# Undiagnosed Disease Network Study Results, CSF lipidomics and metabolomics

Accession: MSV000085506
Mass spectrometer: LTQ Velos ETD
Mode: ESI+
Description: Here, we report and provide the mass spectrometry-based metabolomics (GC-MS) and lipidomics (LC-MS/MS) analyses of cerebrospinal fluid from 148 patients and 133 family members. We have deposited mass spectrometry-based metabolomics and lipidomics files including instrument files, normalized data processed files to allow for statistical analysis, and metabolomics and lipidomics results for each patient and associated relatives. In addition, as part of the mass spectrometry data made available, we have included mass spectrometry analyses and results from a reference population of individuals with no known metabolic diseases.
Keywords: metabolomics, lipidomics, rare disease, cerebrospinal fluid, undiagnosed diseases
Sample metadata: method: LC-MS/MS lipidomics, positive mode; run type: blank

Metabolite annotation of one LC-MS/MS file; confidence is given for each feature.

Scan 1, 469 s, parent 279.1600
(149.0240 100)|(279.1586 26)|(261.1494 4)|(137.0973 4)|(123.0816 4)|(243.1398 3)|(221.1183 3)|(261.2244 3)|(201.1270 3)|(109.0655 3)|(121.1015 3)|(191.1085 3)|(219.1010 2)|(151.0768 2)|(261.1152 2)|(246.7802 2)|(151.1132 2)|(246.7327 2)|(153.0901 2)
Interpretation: Likely formula C16H22O4 ([M+H]+, ion C16H23O4+). Class: Benzene and substituted derivatives. (p = 0.97).
Peaks: 149.0240: C8H5O3+; 261.1494: C16H21O3+ (loss of H2O); 279.1586: precursor
Structure candidates for C16H22O4 [M+H]+, most likely first: Dibutyl phthalate, CCCCOC(=O)c1ccccc1C(=O)OCCCC, p=0.30; MEHP, CCCCC(CC)COC(=O)c1ccccc1C(=O)O, p=0.12; Octyl hydrogen phthalate, CCCCCCCCOC(=O)c1ccccc1C(=O)O, p=0.07; Diisobutyl phthalate, CC(C)COC(=O)c1ccccc1C(=O)OCC(C)C, p=0.07; none of these, p=0.44

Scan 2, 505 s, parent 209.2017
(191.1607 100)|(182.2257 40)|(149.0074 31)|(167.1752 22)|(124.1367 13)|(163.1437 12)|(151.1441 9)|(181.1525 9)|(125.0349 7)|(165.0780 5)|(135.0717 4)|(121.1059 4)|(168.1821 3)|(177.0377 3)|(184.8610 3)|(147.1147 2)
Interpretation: Unknown.

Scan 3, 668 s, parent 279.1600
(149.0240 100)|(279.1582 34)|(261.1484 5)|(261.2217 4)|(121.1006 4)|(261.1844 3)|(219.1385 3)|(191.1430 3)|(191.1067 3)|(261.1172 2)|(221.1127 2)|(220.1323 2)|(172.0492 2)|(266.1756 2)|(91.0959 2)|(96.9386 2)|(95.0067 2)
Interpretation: Likely formula C16H22O4 ([M+H]+, ion C16H23O4+). Class: Benzene and substituted derivatives. (p = 0.98).
Peaks: 149.0240: C8H5O3+; 261.1484: C16H21O3+ (loss of H2O); 279.1582: precursor
Structure candidates for C16H22O4 [M+H]+, most likely first: Dibutyl phthalate, CCCCOC(=O)c1ccccc1C(=O)OCCCC, p=0.30; MEHP, CCCCC(CC)COC(=O)c1ccccc1C(=O)O, p=0.12; Octyl hydrogen phthalate, CCCCCCCCOC(=O)c1ccccc1C(=O)O, p=0.07; Diisobutyl phthalate, CC(C)COC(=O)c1ccccc1C(=O)OCC(C)C, p=0.07; none of these, p=0.44

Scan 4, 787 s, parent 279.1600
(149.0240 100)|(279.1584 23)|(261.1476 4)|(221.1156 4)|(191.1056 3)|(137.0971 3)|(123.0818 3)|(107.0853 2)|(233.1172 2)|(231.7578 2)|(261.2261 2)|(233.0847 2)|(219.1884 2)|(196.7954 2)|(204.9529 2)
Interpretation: Likely formula C16H22O4 ([M+H]+, ion C16H23O4+). Class: Benzene and substituted derivatives. (p = 0.98).
Peaks: 149.0240: C8H5O3+; 279.1584: precursor
Structure candidates for C16H22O4 [M+H]+, most likely first: Dibutyl phthalate, CCCCOC(=O)c1ccccc1C(=O)OCCCC, p=0.30; MEHP, CCCCC(CC)COC(=O)c1ccccc1C(=O)O, p=0.12; Octyl hydrogen phthalate, CCCCCCCCOC(=O)c1ccccc1C(=O)O, p=0.07; Diisobutyl phthalate, CC(C)COC(=O)c1ccccc1C(=O)OCC(C)C, p=0.07; none of these, p=0.44

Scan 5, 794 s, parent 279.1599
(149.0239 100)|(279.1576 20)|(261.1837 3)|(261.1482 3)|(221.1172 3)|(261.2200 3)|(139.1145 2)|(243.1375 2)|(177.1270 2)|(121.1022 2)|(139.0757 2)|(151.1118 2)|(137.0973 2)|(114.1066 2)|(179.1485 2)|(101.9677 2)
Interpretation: Likely formula C16H22O4 ([M+H]+, ion C16H23O4+). Class: Benzene and substituted derivatives. (p = 0.98).
Peaks: 149.0239: C8H5O3+; 279.1576: precursor
Structure candidates for C16H22O4 [M+H]+, most likely first: Dibutyl phthalate, CCCCOC(=O)c1ccccc1C(=O)OCCCC, p=0.30; MEHP, CCCCC(CC)COC(=O)c1ccccc1C(=O)O, p=0.12; Octyl hydrogen phthalate, CCCCCCCCOC(=O)c1ccccc1C(=O)O, p=0.07; Diisobutyl phthalate, CC(C)COC(=O)c1ccccc1C(=O)OCC(C)C, p=0.07; none of these, p=0.44

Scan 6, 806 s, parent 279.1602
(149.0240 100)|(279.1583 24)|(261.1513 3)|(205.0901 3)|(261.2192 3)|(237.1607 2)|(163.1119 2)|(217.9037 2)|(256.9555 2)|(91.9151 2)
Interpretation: Likely formula C16H22O4 ([M+H]+, ion C16H23O4+). Class: Benzene and substituted derivatives. (p = 0.99).
Peaks: 149.0240: C8H5O3+; 279.1583: precursor
Structure candidates for C16H22O4 [M+H]+, most likely first: Dibutyl phthalate, CCCCOC(=O)c1ccccc1C(=O)OCCCC, p=0.30; MEHP, CCCCC(CC)COC(=O)c1ccccc1C(=O)O, p=0.12; Octyl hydrogen phthalate, CCCCCCCCOC(=O)c1ccccc1C(=O)O, p=0.07; Diisobutyl phthalate, CC(C)COC(=O)c1ccccc1C(=O)OCC(C)C, p=0.07; none of these, p=0.44

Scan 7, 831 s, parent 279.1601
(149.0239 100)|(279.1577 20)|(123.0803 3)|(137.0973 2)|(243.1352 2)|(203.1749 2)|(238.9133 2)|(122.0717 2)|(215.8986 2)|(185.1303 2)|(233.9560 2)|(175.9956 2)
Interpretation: Likely formula C16H22O4 ([M+H]+, ion C16H23O4+). Class: Benzene and substituted derivatives. (p = 0.97).
Peaks: 149.0239: C8H5O3+; 279.1577: precursor
Structure candidates for C16H22O4 [M+H]+, most likely first: Dibutyl phthalate, CCCCOC(=O)c1ccccc1C(=O)OCCCC, p=0.29; Diisobutyl phthalate, CC(C)COC(=O)c1ccccc1C(=O)OCC(C)C, p=0.06; Octyl hydrogen phthalate, CCCCCCCCOC(=O)c1ccccc1C(=O)O, p=0.04; none of these, p=0.61

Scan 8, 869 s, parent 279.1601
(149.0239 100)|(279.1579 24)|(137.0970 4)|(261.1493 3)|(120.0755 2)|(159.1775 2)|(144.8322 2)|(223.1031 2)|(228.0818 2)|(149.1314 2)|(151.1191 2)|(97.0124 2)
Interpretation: Likely formula C16H22O4 ([M+H]+, ion C16H23O4+). Class: Benzene and substituted derivatives. (p = 0.97).
Peaks: 137.0970: C9H13O+; 149.0239: C8H5O3+; 279.1579: precursor
Structure candidates for C16H22O4 [M+H]+, most likely first: Dibutyl phthalate, CCCCOC(=O)c1ccccc1C(=O)OCCCC, p=0.26; Diisobutyl phthalate, CC(C)COC(=O)c1ccccc1C(=O)OCC(C)C, p=0.06; Octyl hydrogen phthalate, CCCCCCCCOC(=O)c1ccccc1C(=O)O, p=0.04; none of these, p=0.64

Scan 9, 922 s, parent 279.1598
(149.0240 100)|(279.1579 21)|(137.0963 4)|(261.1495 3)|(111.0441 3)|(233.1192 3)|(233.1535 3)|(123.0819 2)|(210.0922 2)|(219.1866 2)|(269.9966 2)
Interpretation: Likely formula C16H22O4 ([M+H]+, ion C16H23O4+). Class: Benzene and substituted derivatives. (p = 0.76).
Peaks: 149.0240: C8H5O3+; 279.1579: precursor
Structure candidates for C16H22O4 [M+H]+, most likely first: Dibutyl phthalate, CCCCOC(=O)c1ccccc1C(=O)OCCCC, p=0.30; MEHP, CCCCC(CC)COC(=O)c1ccccc1C(=O)O, p=0.17; Diisobutyl phthalate, CC(C)COC(=O)c1ccccc1C(=O)OCC(C)C, p=0.13; Octyl hydrogen phthalate, CCCCCCCCOC(=O)c1ccccc1C(=O)O, p=0.06; none of these, p=0.34

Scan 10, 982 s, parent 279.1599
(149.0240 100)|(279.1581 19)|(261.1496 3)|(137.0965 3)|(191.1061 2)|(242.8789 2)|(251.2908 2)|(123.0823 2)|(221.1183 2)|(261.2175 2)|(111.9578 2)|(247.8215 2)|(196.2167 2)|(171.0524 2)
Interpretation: Likely formula C16H22O4 ([M+H]+, ion C16H23O4+). Class: Benzene and substituted derivatives. (p = 0.98).
Peaks: 149.0240: C8H5O3+; 279.1581: precursor
Structure candidates for C16H22O4 [M+H]+, most likely first: Dibutyl phthalate, CCCCOC(=O)c1ccccc1C(=O)OCCCC, p=0.30; MEHP, CCCCC(CC)COC(=O)c1ccccc1C(=O)O, p=0.12; Octyl hydrogen phthalate, CCCCCCCCOC(=O)c1ccccc1C(=O)O, p=0.07; Diisobutyl phthalate, CC(C)COC(=O)c1ccccc1C(=O)OCC(C)C, p=0.07; none of these, p=0.44

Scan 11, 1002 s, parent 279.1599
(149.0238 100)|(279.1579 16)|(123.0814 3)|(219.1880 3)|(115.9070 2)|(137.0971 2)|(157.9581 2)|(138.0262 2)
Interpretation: Likely formula C16H22O4 ([M+H]+, ion C16H23O4+). Class: Benzene and substituted derivatives. (p = 0.95).
Peaks: 149.0238: C8H5O3+; 279.1579: precursor
Structure candidates for C16H22O4 [M+H]+, most likely first: Dibutyl phthalate, CCCCOC(=O)c1ccccc1C(=O)OCCCC, p=0.28; Diisobutyl phthalate, CC(C)COC(=O)c1ccccc1C(=O)OCC(C)C, p=0.05; Octyl hydrogen phthalate, CCCCCCCCOC(=O)c1ccccc1C(=O)O, p=0.05; none of these, p=0.62

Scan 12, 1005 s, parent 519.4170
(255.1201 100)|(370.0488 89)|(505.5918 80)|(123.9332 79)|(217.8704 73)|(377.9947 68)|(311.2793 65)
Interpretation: Not annotated.

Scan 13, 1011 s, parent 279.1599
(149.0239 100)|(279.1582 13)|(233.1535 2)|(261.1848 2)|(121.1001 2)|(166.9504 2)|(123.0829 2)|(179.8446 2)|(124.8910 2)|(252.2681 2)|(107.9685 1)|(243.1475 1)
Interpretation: Likely formula C16H22O4 ([M+H]+, ion C16H23O4+). Class: Benzene and substituted derivatives. (p = 0.97).
Peaks: 149.0239: C8H5O3+; 279.1582: precursor
Structure candidates for C16H22O4 [M+H]+, most likely first: Dibutyl phthalate, CCCCOC(=O)c1ccccc1C(=O)OCCCC, p=0.26; Diisobutyl phthalate, CC(C)COC(=O)c1ccccc1C(=O)OCC(C)C, p=0.05; Octyl hydrogen phthalate, CCCCCCCCOC(=O)c1ccccc1C(=O)O, p=0.04; none of these, p=0.65

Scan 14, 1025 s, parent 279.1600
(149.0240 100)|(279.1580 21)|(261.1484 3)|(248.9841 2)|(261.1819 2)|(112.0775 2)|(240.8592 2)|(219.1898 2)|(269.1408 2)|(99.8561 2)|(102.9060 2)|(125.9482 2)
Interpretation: Likely formula C16H22O4 ([M+H]+, ion C16H23O4+). Class: Benzene and substituted derivatives. (p = 0.95).
Peaks: 149.0240: C8H5O3+; 279.1580: precursor
Structure candidates for C16H22O4 [M+H]+, most likely first: Diisobutyl phthalate, CC(C)COC(=O)c1ccccc1C(=O)OCC(C)C, p=0.15; Octyl hydrogen phthalate, CCCCCCCCOC(=O)c1ccccc1C(=O)O, p=0.07; Dibutyl phthalate, CCCCOC(=O)c1ccccc1C(=O)OCCCC, p=0.06; none of these, p=0.72

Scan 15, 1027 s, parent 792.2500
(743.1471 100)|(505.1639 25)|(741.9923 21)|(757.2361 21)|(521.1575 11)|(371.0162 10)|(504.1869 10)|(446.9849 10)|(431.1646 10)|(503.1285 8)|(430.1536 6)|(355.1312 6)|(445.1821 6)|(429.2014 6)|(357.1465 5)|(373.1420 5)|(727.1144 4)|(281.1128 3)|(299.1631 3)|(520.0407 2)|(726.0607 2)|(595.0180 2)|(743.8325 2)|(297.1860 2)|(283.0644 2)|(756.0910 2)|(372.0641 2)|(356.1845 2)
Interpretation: No confident match or formula.

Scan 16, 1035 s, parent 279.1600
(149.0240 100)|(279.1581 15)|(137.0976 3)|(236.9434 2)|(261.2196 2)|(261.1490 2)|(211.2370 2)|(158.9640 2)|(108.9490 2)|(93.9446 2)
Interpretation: Likely formula C16H22O4 ([M+H]+, ion C16H23O4+). Class: Benzene and substituted derivatives. (p = 0.99).
Peaks: 149.0240: C8H5O3+; 279.1581: precursor
Structure candidates for C16H22O4 [M+H]+, most likely first: Dibutyl phthalate, CCCCOC(=O)c1ccccc1C(=O)OCCCC, p=0.30; MEHP, CCCCC(CC)COC(=O)c1ccccc1C(=O)O, p=0.12; Octyl hydrogen phthalate, CCCCCCCCOC(=O)c1ccccc1C(=O)O, p=0.07; Diisobutyl phthalate, CC(C)COC(=O)c1ccccc1C(=O)OCC(C)C, p=0.07; none of these, p=0.44

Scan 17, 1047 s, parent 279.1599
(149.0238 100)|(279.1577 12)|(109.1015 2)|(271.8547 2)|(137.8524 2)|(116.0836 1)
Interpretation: Likely formula C16H22O4 ([M+H]+, ion C16H23O4+). Class: Benzene and substituted derivatives. (p = 0.90).
Peaks: 149.0238: C8H5O3+; 279.1577: precursor
Structure candidates for C16H22O4 [M+H]+, most likely first: Dibutyl phthalate, CCCCOC(=O)c1ccccc1C(=O)OCCCC, p=0.26; Octyl hydrogen phthalate, CCCCCCCCOC(=O)c1ccccc1C(=O)O, p=0.08; Diisobutyl phthalate, CC(C)COC(=O)c1ccccc1C(=O)OCC(C)C, p=0.06; none of these, p=0.60

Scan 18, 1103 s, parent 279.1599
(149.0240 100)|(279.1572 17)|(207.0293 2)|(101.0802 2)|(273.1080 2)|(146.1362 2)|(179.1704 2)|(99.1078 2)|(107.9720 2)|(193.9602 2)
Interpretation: Likely formula C16H22O4 ([M+H]+, ion C16H23O4+). Class: Benzene and substituted derivatives. (p = 0.95).
Peaks: 149.0240: C8H5O3+; 279.1572: precursor
Structure candidates for C16H22O4 [M+H]+, most likely first: Diisobutyl phthalate, CC(C)COC(=O)c1ccccc1C(=O)OCC(C)C, p=0.15; Octyl hydrogen phthalate, CCCCCCCCOC(=O)c1ccccc1C(=O)O, p=0.06; Dibutyl phthalate, CCCCOC(=O)c1ccccc1C(=O)OCCCC, p=0.06; none of these, p=0.73

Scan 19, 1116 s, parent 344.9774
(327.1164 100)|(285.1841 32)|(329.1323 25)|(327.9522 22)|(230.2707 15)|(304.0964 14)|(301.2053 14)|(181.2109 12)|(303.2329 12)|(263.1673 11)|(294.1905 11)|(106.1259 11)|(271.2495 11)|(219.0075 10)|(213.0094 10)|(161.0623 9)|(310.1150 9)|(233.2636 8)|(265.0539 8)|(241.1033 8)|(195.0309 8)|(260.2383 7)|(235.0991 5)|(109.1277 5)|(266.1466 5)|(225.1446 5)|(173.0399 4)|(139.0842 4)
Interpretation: No confident match or formula.

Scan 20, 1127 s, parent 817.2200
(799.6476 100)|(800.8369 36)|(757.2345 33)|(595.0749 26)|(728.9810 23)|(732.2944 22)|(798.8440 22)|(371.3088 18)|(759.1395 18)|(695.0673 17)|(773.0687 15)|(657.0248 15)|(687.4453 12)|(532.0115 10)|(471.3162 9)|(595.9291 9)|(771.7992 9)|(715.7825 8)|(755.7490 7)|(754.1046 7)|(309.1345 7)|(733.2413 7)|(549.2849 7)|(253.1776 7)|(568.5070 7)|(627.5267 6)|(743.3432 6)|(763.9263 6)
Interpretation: No annotation.

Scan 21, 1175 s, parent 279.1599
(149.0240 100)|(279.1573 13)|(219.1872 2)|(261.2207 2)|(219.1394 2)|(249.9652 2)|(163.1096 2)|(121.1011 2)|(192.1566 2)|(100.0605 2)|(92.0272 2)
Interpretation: Likely formula C16H22O4 ([M+H]+, ion C16H23O4+). Class: Benzene and substituted derivatives. (p = 0.97).
Peaks: 149.0240: C8H5O3+; 279.1573: precursor
Structure candidates for C16H22O4 [M+H]+, most likely first: Dibutyl phthalate, CCCCOC(=O)c1ccccc1C(=O)OCCCC, p=0.29; Diisobutyl phthalate, CC(C)COC(=O)c1ccccc1C(=O)OCC(C)C, p=0.06; Octyl hydrogen phthalate, CCCCCCCCOC(=O)c1ccccc1C(=O)O, p=0.05; none of these, p=0.60

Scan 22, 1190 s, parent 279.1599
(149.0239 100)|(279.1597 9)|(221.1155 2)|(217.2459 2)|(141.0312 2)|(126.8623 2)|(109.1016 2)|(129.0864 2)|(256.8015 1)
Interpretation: Likely formula C16H22O4 ([M+H]+, ion C16H23O4+). Class: Benzene and substituted derivatives. (p = 0.96).
Peaks: 149.0239: C8H5O3+; 279.1597: precursor
Structure candidates for C16H22O4 [M+H]+, most likely first: Dibutyl phthalate, CCCCOC(=O)c1ccccc1C(=O)OCCCC, p=0.30; Diisobutyl phthalate, CC(C)COC(=O)c1ccccc1C(=O)OCC(C)C, p=0.06; Octyl hydrogen phthalate, CCCCCCCCOC(=O)c1ccccc1C(=O)O, p=0.05; none of these, p=0.59
